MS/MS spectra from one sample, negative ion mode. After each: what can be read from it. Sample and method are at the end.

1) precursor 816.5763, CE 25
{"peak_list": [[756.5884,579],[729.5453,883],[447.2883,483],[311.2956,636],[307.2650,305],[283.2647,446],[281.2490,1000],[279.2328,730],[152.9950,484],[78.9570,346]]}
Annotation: phosphatidylserine; PS 18:1_20:0; C44H84NO10P; [M-H]-. RT 10.8 min.

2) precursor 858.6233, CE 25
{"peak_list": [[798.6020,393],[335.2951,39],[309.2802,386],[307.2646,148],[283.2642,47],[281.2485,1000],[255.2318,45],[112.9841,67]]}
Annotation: Lipid: PC 18:1_20:1 (C46H88NO8P, [M+HCOO]-). Double-bond positions are not determined. RT 10.8 min.

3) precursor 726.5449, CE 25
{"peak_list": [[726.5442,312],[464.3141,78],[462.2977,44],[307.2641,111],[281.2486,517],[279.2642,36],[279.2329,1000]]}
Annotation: Composition C41H77NO7P-; not identified further. (p = 0.99). RT 10.6 min.

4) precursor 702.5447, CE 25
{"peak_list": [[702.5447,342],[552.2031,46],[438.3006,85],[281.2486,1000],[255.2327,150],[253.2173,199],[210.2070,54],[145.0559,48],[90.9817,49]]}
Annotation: Likely formula C39H78NO7P ([M-H]-, ion C39H77NO7P-). Class: Glycerophospholipids. (p = 0.99). RT 10.7 min.

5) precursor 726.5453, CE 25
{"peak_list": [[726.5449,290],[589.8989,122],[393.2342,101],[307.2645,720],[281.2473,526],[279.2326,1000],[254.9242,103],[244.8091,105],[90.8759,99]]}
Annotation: Likely formula C41H78NO7P ([M-H]-, ion C41H77NO7P-). Class: Glycerophospholipids. (p = 0.96). RT 10.8 min.

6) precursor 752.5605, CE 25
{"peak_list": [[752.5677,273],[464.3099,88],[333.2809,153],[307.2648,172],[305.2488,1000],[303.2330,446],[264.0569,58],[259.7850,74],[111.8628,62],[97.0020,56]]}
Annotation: Likely formula C43H80NO7P ([M-H]-, ion C43H79NO7P-). Class: Glycerophospholipids. (p = 0.99). RT 10.8 min.

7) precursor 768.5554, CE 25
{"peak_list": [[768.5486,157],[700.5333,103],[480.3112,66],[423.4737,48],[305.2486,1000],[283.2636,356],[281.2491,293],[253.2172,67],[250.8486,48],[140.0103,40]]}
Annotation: phosphatidylethanolamine; PE 18:0_20:3; C43H80NO8P; [M-H]-. RT 10.6 min.

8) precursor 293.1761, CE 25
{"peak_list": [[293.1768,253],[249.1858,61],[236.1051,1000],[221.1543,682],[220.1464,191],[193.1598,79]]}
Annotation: Composition C17H25O4-; not identified further. (p = 1.00). RT 10.6 min.

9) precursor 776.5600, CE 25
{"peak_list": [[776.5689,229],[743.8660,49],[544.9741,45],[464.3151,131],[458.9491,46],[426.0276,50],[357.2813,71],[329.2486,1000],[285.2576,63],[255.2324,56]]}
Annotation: Likely formula C45H80NO7P ([M-H]-, ion C45H79NO7P-). Class: Glycerophospholipids. (p = 0.97). RT 10.6 min.

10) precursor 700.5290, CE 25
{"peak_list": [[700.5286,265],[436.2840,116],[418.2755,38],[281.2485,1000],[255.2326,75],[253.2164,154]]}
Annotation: Likely formula C39H76NO7P ([M-H]-, ion C39H75NO7P-). Class: Glycerophospholipids. (p = 0.97). RT 10.6 min.

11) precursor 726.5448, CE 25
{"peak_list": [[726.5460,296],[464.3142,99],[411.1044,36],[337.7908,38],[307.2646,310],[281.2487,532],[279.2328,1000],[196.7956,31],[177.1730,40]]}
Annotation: Likely formula C41H78NO7P ([M-H]-, ion C41H77NO7P-). Class: Glycerophospholipids. (p = 0.98). RT 10.7 min.

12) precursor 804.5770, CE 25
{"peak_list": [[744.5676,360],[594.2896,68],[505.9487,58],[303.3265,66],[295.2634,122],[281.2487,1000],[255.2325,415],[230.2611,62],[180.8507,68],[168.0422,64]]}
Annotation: Lipid PC 34:1 (C42H82NO8P, [M+HCOO]-); chains and positions are not fixed. (p = 0.94). RT 10.8 min.

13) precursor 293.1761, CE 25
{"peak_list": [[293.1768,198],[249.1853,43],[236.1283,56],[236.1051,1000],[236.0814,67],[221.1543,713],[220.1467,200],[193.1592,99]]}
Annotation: Composition C17H25O4-; not identified further. (p = 1.00). RT 10.7 min.

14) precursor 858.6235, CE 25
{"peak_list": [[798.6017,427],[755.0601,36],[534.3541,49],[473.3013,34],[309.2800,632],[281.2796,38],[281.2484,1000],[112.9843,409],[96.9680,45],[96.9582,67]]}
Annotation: Head-group and chain ions give phosphatidylcholine: PC 18:1_20:1, C46H88NO8P, [M+HCOO]-. RT 10.6 min.

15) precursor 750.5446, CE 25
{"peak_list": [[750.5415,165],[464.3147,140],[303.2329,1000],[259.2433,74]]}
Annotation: Likely formula C43H78NO7P ([M-H]-, ion C43H77NO7P-). Class: Glycerophospholipids. (p = 0.97). RT 10.6 min.

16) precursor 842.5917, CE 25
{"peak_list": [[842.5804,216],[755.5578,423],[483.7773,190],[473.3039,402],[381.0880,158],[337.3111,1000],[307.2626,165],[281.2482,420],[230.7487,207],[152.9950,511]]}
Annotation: Fragments are those of a phosphatidylserine. Mass fits PS 18:1_22:1, C46H86NO10P, as [M-H]-. RT 10.7 min.

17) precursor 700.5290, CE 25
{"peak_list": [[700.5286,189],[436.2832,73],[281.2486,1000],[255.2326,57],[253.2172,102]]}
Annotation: Composition C39H75NO7P-; not identified further. (p = 1.00). RT 10.5 min.

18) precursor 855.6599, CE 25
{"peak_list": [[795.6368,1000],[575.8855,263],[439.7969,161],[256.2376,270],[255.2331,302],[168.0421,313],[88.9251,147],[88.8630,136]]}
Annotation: Level 3: SM 42:3;O2 | C47H91N2O6P | [M+HCOO]-. RT 10.8 min.

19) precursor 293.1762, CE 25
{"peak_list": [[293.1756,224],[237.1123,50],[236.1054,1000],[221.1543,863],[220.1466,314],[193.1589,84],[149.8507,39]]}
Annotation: Formula only (level 4): ion C17H25O4-; adduct uncertain. RT 10.8 min.

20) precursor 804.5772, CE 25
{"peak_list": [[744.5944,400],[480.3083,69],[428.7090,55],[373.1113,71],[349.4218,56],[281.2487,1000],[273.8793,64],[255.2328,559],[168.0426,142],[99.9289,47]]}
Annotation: Lipid PC 34:1 (C42H82NO8P, [M+HCOO]-); chains and positions are not fixed. (p = 0.94). RT 10.5 min.

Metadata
Species: Homo sapiens
Acquired on: Thermo Q Exactive Orbitrap
Sample metadata: blank or medium control
This injection: method: negative ion mode; extract: methanol-chloroform lipid extraction; material: renal cancer cells; medium: DMEM with 10% fetal bovine serum; genotype: control shRNA (shNC); strain: RCC4
Study: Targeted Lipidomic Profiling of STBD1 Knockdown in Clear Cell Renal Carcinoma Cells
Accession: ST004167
